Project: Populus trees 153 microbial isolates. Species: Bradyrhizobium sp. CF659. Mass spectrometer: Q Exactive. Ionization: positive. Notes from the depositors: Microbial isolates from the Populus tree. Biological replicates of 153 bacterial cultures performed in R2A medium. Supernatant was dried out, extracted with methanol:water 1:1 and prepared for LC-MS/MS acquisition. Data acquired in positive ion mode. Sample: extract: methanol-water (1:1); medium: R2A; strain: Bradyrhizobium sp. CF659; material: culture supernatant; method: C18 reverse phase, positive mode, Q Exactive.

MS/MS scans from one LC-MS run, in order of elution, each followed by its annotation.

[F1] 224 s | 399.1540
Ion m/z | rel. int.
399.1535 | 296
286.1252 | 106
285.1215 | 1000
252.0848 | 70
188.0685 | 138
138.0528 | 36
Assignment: C19H24N2NaO6+; most likely C19H24N2O6 as [M+Na]+. No structure assigned.
Peak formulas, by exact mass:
- 188.0685 = C9H11NNaO2+
- 252.0848 = C10H15NNaO5+
- 285.1215 = C14H18N2NaO3+
- 399.1535 = C19H24N2NaO6+ (precursor)

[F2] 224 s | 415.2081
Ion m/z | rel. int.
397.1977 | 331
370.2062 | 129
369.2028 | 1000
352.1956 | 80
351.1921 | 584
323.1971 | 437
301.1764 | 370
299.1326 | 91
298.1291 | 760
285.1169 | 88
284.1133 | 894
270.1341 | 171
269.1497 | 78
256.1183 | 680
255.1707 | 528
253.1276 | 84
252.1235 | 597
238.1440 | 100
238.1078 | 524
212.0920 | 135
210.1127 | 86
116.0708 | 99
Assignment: C19H31N2O8+; most likely C19H30N2O8 as [M+H]+. No structure assigned.
Peak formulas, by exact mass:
- 116.0708 = C5H10NO2+
- 210.1127 = C11H16NO3+
- 212.0920 = C10H14NO4+
- 238.1078 = C12H16NO4+
- 238.1440 = C13H20NO3+
- 252.1235 = C13H18NO4+
- 255.1707 = C13H23N2O3+
- 256.1183 = C12H18NO5+
- 269.1497 = C13H21N2O4+
- 270.1341 = C13H20NO5+
- 284.1133 = C13H18NO6+
- 298.1291 = C14H20NO6+
- 301.1764 = C14H25N2O5+
- 323.1971 = C17H27N2O4+
- 351.1921 = C18H27N2O5+
- 369.2028 = C18H29N2O6+
- 397.1977 = C19H29N2O7+

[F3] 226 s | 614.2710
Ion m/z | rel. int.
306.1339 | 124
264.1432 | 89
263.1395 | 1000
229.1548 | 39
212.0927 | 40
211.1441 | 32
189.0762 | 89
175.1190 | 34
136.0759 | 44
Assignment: Unknown.

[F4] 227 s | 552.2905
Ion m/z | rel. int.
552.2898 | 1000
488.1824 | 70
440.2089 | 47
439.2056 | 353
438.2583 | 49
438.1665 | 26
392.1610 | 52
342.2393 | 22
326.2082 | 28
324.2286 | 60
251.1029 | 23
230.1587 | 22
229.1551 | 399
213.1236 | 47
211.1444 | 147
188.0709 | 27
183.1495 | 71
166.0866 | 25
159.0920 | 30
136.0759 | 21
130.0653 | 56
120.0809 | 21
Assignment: C25H43N3NaO9+; most likely C25H43N3O9 as [M+Na]+. No structure assigned. This ion alone may not settle the call.
Peak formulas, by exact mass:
- 120.0809 = C8H10N+
- 130.0653 = C9H8N+
- 136.0759 = C8H10NO+
- 159.0920 = C10H11N2+
- 166.0866 = C9H12NO2+
- 183.1495 = C10H19N2O+
- 188.0709 = C11H10NO2+
- 211.1444 = C11H19N2O2+
- 213.1236 = C10H17N2O3+
- 229.1551 = C11H21N2O3+
- 251.1029 = C12H15N2O4+
- 324.2286 = C17H30N3O3+
- 342.2393 = C17H32N3O4+
- 438.2583 = C20H37N3NaO6+
- 439.2056 = C19H32N2NaO8+
- 552.2898 = C25H43N3NaO9+ (precursor)

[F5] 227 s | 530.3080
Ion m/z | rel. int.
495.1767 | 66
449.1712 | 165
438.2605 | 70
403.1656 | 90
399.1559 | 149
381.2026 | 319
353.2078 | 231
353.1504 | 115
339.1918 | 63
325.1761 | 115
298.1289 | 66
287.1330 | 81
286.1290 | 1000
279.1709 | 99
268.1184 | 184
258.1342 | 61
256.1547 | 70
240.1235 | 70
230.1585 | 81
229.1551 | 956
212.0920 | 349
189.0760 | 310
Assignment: C25H44N3O9+; most likely C25H43N3O9 as [M+H]+. No structure assigned.
Peak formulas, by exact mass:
- 189.0760 = C8H13O5+
- 212.0920 = C10H14NO4+
- 229.1551 = C11H21N2O3+
- 240.1235 = C12H18NO4+
- 256.1547 = C13H22NO4+
- 258.1342 = C12H20NO5+
- 268.1184 = C13H18NO5+
- 279.1709 = C15H23N2O3+
- 286.1290 = C13H20NO6+
- 298.1289 = C14H20NO6+
- 325.1761 = C16H25N2O5+
- 339.1918 = C17H27N2O5+
- 353.2078 = C18H29N2O5+
- 381.2026 = C19H29N2O6+
- 438.2605 = C22H36N3O6+

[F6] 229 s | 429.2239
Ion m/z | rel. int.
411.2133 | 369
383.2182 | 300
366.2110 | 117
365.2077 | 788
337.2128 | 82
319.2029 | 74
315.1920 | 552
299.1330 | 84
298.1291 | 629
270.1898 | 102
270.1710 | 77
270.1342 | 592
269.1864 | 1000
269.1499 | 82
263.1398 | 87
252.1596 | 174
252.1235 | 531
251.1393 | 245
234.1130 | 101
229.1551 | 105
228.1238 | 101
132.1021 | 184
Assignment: C20H33N2O8+; most likely C20H32N2O8 as [M+H]+. No structure assigned. Likely class: Carboxylic acids and derivatives.
Peak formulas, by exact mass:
- 132.1021 = C6H14NO2+
- 228.1238 = C11H18NO4+
- 229.1551 = C11H21N2O3+
- 234.1130 = C13H16NO3+
- 251.1393 = C13H19N2O3+
- 252.1235 = C13H18NO4+
- 252.1596 = C14H22NO3+
- 263.1398 = C14H19N2O3+
- 269.1499 = C13H21N2O4+
- 269.1864 = C14H25N2O3+
- 270.1342 = C13H20NO5+
- 270.1710 = C14H24NO4+
- 298.1291 = C14H20NO6+
- 315.1920 = C15H27N2O5+
- 319.2029 = C18H27N2O3+
- 337.2128 = C18H29N2O4+
- 365.2077 = C19H29N2O5+
- 383.2182 = C19H31N2O6+
- 411.2133 = C20H31N2O7+

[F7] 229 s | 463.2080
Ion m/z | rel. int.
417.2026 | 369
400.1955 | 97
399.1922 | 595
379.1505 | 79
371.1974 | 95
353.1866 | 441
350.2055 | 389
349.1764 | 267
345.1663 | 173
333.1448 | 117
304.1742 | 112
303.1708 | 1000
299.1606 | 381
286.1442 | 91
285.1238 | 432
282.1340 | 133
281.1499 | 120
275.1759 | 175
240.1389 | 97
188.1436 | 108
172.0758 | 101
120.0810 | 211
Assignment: C23H31N2O8+; most likely C23H30N2O8 as [M+H]+. No structure assigned.
Peak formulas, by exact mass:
- 120.0810 = C8H10N+
- 172.0758 = C11H10NO+
- 188.1436 = C13H18N+
- 240.1389 = C16H18NO+
- 275.1759 = C16H23N2O2+
- 281.1499 = C14H21N2O4+
- 282.1340 = C14H20NO5+
- 285.1238 = C16H17N2O3+
- 286.1442 = C17H20NO3+
- 299.1606 = C14H23N2O5+
- 303.1708 = C17H23N2O3+
- 333.1448 = C17H21N2O5+
- 345.1663 = C15H25N2O7+
- 349.1764 = C18H25N2O5+
- 353.1866 = C21H25N2O3+
- 371.1974 = C21H27N2O4+
- 379.1505 = C18H23N2O7+
- 399.1922 = C22H27N2O5+
- 417.2026 = C22H29N2O6+

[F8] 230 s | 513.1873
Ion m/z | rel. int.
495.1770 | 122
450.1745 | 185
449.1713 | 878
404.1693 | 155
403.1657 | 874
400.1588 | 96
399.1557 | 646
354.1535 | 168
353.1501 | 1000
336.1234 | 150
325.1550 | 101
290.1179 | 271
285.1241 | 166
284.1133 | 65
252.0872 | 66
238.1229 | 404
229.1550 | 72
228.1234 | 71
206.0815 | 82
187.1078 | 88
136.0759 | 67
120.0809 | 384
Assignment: C26H29N2O9+; most likely C26H28N2O9 as [M+H]+. No structure assigned. Likely class: Carboxylic acids and derivatives.
Peak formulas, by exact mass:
- 120.0809 = C8H10N+
- 136.0759 = C8H10NO+
- 187.1078 = C8H15N2O3+
- 206.0815 = C11H12NO3+
- 228.1234 = C11H18NO4+
- 229.1550 = C11H21N2O3+
- 238.1229 = C16H16NO+
- 252.0872 = C12H14NO5+
- 284.1133 = C13H18NO6+
- 285.1241 = C16H17N2O3+
- 290.1179 = C19H16NO2+
- 325.1550 = C19H21N2O3+
- 336.1234 = C20H18NO4+
- 353.1501 = C20H21N2O4+
- 399.1557 = C21H23N2O6+
- 403.1657 = C24H23N2O4+
- 449.1713 = C25H25N2O6+
- 495.1770 = C26H27N2O8+

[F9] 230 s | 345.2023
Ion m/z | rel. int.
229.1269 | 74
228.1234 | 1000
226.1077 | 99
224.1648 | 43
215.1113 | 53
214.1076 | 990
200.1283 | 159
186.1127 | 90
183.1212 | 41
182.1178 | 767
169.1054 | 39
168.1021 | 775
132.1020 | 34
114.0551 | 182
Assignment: C16H29N2O6+; most likely C16H28N2O6 as [M+H]+. No structure assigned. Likely class: Carboxylic acids and derivatives.
Peak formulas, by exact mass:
- 114.0551 = C5H8NO2+
- 168.1021 = C9H14NO2+
- 182.1178 = C10H16NO2+
- 186.1127 = C9H16NO3+
- 200.1283 = C10H18NO3+
- 214.1076 = C10H16NO4+
- 224.1648 = C13H22NO2+
- 226.1077 = C11H16NO4+
- 228.1234 = C11H18NO4+

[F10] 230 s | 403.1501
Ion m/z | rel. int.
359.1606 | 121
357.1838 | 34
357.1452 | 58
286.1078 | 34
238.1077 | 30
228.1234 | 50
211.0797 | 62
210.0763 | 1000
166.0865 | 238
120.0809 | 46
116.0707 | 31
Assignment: C20H23N2O7+; most likely C20H22N2O7 as [M+H]+. No structure assigned.
Peak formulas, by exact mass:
- 120.0809 = C8H10N+
- 166.0865 = C9H12NO2+
- 210.0763 = C10H12NO4+
- 228.1234 = C11H18NO4+
- 357.1452 = C19H21N2O5+
- 359.1606 = C19H23N2O5+

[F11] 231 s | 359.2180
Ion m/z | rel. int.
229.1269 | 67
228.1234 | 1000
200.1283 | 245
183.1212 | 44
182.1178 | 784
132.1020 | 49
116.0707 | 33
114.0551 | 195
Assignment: C17H31N2O6+; most likely C17H30N2O6 as [M+H]+. No structure assigned. Likely class: Carboxylic acids and derivatives.
Peak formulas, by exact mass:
- 114.0551 = C5H8NO2+
- 132.1020 = C6H14NO2+
- 182.1178 = C10H16NO2+
- 200.1283 = C10H18NO3+
- 228.1234 = C11H18NO4+

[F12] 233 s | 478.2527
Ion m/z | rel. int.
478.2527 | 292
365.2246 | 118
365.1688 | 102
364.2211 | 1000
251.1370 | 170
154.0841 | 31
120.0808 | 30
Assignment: C22H37N3NaO7+; most likely C22H37N3O7 as [M+Na]+. No structure assigned.
Peak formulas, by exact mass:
- 251.1370 = C11H20N2NaO3+
- 364.2211 = C17H31N3NaO4+
- 365.1688 = C16H26N2NaO6+
- 478.2527 = C22H37N3NaO7+ (precursor)

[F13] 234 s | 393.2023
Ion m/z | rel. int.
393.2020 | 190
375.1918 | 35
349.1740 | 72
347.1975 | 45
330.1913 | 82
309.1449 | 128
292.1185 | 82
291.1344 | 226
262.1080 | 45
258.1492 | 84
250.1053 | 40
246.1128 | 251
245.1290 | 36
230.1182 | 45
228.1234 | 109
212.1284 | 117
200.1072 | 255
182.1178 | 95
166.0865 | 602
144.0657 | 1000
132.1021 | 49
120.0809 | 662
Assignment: C20H29N2O6+; most likely C20H28N2O6 as [M+H]+. No structure assigned. Likely class: Carboxylic acids and derivatives.
Peak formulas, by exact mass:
- 120.0809 = C8H10N+
- 132.1021 = C6H14NO2+
- 144.0657 = C6H10NO3+
- 166.0865 = C9H12NO2+
- 182.1178 = C10H16NO2+
- 200.1072 = C13H14NO+
- 212.1284 = C11H18NO3+
- 228.1234 = C11H18NO4+
- 230.1182 = C14H16NO2+
- 246.1128 = C14H16NO3+
- 258.1492 = C16H20NO2+
- 262.1080 = C14H16NO4+
- 291.1344 = C15H19N2O4+
- 292.1185 = C15H18NO5+
- 309.1449 = C15H21N2O5+
- 347.1975 = C19H27N2O4+
- 393.2020 = C20H29N2O6+ (precursor)

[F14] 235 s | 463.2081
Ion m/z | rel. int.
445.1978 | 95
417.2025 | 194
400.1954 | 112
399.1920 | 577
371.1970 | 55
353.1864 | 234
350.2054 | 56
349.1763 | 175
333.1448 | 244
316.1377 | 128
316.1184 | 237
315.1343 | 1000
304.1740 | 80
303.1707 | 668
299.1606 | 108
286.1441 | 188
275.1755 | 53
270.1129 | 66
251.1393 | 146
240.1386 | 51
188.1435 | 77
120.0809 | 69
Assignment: C23H31N2O8+; most likely C23H30N2O8 as [M+H]+. No structure assigned. Likely class: Carboxylic acids and derivatives.
Peak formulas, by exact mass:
- 120.0809 = C8H10N+
- 188.1435 = C13H18N+
- 240.1386 = C16H18NO+
- 251.1393 = C13H19N2O3+
- 270.1129 = C16H16NO3+
- 275.1755 = C16H23N2O2+
- 286.1441 = C17H20NO3+
- 299.1606 = C14H23N2O5+
- 303.1707 = C17H23N2O3+
- 315.1343 = C17H19N2O4+
- 316.1184 = C17H18NO5+
- 333.1448 = C17H21N2O5+
- 349.1763 = C18H25N2O5+
- 353.1864 = C21H25N2O3+
- 371.1970 = C21H27N2O4+
- 399.1920 = C22H27N2O5+
- 417.2025 = C22H29N2O6+
- 445.1978 = C23H29N2O7+

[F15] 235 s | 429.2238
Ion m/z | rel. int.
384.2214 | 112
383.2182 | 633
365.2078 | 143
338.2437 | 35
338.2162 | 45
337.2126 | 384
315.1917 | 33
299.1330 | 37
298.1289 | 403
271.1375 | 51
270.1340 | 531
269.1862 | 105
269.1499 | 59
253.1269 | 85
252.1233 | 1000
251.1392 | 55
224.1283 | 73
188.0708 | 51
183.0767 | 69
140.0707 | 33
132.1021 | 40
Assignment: C20H33N2O8+; most likely C20H32N2O8 as [M+H]+. No structure assigned. Likely class: Carboxylic acids and derivatives.
Peak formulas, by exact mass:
- 183.0767 = C8H11N2O3+
- 188.0708 = C11H10NO2+
- 224.1283 = C12H18NO3+
- 251.1392 = C13H19N2O3+
- 252.1233 = C13H18NO4+
- 269.1499 = C13H21N2O4+
- 269.1862 = C14H25N2O3+
- 270.1340 = C13H20NO5+
- 298.1289 = C14H20NO6+
- 337.2126 = C18H29N2O4+
- 365.2078 = C19H29N2O5+
- 383.2182 = C19H31N2O6+

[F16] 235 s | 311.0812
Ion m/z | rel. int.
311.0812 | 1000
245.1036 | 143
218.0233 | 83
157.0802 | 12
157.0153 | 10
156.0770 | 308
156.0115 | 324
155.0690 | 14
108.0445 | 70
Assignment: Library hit: Sulfadimethoxine; C12H14N4O4S; [M+H]+; COc1cc(NS(=O)(=O)c2ccc(N)cc2)nc(OC)n1. Compound class: Benzenoids > Benzene and substituted derivatives.
Peak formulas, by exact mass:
- 108.0445 = C6H6NO+
- 156.0115 = C6H6NO2S+
- 156.0770 = C6H10N3O2+
- 218.0233 = C6H8N3O4S+
- 245.1036 = C12H13N4O2+
- 311.0812 = C12H15N4O4S+ (precursor)

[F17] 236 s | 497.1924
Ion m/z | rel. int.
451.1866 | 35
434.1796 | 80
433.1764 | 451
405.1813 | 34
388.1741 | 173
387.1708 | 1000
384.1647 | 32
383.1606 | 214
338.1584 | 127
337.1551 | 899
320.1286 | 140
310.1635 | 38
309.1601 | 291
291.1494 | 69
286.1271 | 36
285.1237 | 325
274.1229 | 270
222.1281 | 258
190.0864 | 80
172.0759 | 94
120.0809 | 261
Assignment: C26H29N2O8+; most likely C26H28N2O8 as [M+H]+. No structure assigned. Likely class: Carboxylic acids and derivatives.
Peak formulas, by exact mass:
- 120.0809 = C8H10N+
- 172.0759 = C11H10NO+
- 190.0864 = C11H12NO2+
- 222.1281 = C16H16N+
- 274.1229 = C19H16NO+
- 285.1237 = C16H17N2O3+
- 291.1494 = C19H19N2O+
- 309.1601 = C19H21N2O2+
- 320.1286 = C20H18NO3+
- 337.1551 = C20H21N2O3+
- 383.1606 = C21H23N2O5+
- 387.1708 = C24H23N2O3+
- 433.1764 = C25H25N2O5+

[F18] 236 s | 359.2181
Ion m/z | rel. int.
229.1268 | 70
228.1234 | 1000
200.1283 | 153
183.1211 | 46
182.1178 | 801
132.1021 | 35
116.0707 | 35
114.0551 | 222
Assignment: C17H31N2O6+; most likely C17H30N2O6 as [M+H]+. No structure assigned. Likely class: Carboxylic acids and derivatives.
Peak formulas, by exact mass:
- 114.0551 = C5H8NO2+
- 182.1178 = C10H16NO2+
- 200.1283 = C10H18NO3+
- 228.1234 = C11H18NO4+

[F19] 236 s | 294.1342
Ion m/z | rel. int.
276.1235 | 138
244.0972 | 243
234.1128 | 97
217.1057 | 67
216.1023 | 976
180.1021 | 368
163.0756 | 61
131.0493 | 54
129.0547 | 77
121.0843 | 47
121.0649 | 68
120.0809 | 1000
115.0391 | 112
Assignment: C15H20NO5+; most likely C15H19NO5 as [M+H]+. No structure assigned. Likely class: Carboxylic acids and derivatives.
Ranked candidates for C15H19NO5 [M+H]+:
- 6% COC(=O)C(Cc1ccccc1)NC(=O)CC(C)C(=O)O
- 5% COC(=O)C(Cc1ccccc1)NC(=O)CCCC(=O)O
- 5% COC(=O)C(Cc1ccccc1)NC(=O)C(C)CC(=O)O
- 84% other
Peak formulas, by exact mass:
- 115.0391 = C5H7O3+
- 120.0809 = C8H10N+
- 121.0649 = C8H9O+
- 129.0547 = C6H9O3+
- 131.0493 = C9H7O+
- 163.0756 = C10H11O2+
- 180.1021 = C10H14NO2+
- 216.1023 = C13H14NO2+
- 234.1128 = C13H16NO3+
- 244.0972 = C14H14NO3+
- 276.1235 = C15H18NO4+

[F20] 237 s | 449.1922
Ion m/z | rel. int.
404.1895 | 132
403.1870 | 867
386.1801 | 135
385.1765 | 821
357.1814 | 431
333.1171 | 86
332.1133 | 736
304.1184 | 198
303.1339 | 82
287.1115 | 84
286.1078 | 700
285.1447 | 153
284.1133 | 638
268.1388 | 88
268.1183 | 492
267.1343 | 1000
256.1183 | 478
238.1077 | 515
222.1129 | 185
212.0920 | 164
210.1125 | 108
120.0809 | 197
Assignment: C22H29N2O8+; most likely C22H28N2O8 as [M+H]+. No structure assigned.
Peak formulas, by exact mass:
- 120.0809 = C8H10N+
- 210.1125 = C11H16NO3+
- 212.0920 = C10H14NO4+
- 222.1129 = C12H16NO3+
- 238.1077 = C12H16NO4+
- 256.1183 = C12H18NO5+
- 267.1343 = C13H19N2O4+
- 268.1183 = C13H18NO5+
- 284.1133 = C13H18NO6+
- 285.1447 = C13H21N2O5+
- 286.1078 = C16H16NO4+
- 303.1339 = C16H19N2O4+
- 304.1184 = C16H18NO5+
- 332.1133 = C17H18NO6+
- 357.1814 = C20H25N2O4+
- 385.1765 = C21H25N2O5+
- 403.1870 = C21H27N2O6+
